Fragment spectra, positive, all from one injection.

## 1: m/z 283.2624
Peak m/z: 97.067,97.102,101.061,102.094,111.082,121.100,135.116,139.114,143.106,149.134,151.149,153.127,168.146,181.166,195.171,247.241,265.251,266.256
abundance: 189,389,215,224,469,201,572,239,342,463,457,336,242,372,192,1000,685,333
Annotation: Composition C18H35O2+; not identified further. Estimated probability 1.00. Elutes at 8.0 min.
Assigned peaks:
- 265.251 C18H33O+ loss of H2O
- 247.241 C18H31+ loss of 2 H2O
- 153.127 C10H17O+
- 151.149 C11H19+
- 149.134 C11H17+
- 143.106 C8H15O2+
- 135.116 C10H15+
- 121.100 C9H13+
- 111.082 C7H11O+
- 101.061 C5H9O2+
- 97.102 C7H13+

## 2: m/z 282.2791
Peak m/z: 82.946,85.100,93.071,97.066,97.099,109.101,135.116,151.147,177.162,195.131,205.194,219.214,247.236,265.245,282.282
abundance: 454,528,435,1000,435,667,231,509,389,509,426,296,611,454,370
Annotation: Composition C18H36NO+; not identified further. Estimated probability 0.91. Elutes at 7.5 min.
Assigned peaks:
- 282.282 precursor
- 205.194 C15H25+ loss of C3H11NO
- 151.147 C11H19+
- 135.116 C10H15+
- 109.101 C8H13+
- 97.066 C6H9O+
- 93.071 C7H9+
- 85.100 C6H13+

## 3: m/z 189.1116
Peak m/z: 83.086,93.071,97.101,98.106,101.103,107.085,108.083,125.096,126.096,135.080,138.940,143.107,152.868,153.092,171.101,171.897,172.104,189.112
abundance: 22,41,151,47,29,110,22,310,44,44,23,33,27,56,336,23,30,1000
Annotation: Formula C9H16O4, ion [M+H]+. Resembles Azelaic acid (O=C(O)CCCCCCCC(=O)O) but not peak for peak; possibly an isomer. (Lipids and lipid-like molecules / Fatty Acyls). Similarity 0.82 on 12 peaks. Elutes at 3.2 min.
Assigned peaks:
- 189.112 precursor
- 171.101 C9H15O3+ loss of H2O
- 153.092 C9H13O2+ loss of 2 H2O
- 143.107 C8H15O2+ loss of CH2O2
- 135.080 C9H11O+ loss of 3 H2O
- 125.096 C8H13O+ loss of CH2O2 + H2O
- 107.085 C8H11+ loss of CH6O4
- 97.101 C7H13+ loss of C2H4O4
- 83.086 C6H11+

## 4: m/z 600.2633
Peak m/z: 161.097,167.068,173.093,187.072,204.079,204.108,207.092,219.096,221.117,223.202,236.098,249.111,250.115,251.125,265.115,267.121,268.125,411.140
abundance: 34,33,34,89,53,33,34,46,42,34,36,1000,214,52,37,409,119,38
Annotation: [M+NH4]+ of C28H38O13. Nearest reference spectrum Lyoniresinol 9'-glucoside, COc1cc(C2c3c(cc(OC)c(O)c3OC)CC(CO)C2COC2OC(CO)C(O)C(O)C2O)cc(OC)c1O; the fit is partial, so an isomer is as likely. Alternative with the same formula: COc1cc(C2c3cc(OC)c(OC4OC(CO)C(O)C(O)C4O)c(OC)c3CC(CO)C2CO)cc(OC)c1O. Belongs to Lignan glycosides. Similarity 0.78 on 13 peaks. Elutes at 2.8 min.
Assigned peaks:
- 267.121 C14H19O5+
- 251.125 C14H19O4+
- 249.111 C14H17O4+
- 221.117 C13H17O3+
- 161.097 C11H13O+

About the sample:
Organism or sample type: Homo sapiens
Acquired on: maXis
Study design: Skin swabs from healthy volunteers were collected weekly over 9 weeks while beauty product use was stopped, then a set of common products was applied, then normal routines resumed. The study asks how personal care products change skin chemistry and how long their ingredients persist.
Time: week 0.5
Method: C18 positive ESI, maXis Q-TOF
Treatment: personal products before study
Clinical group: healthy
Material: skin swab, Foot
Data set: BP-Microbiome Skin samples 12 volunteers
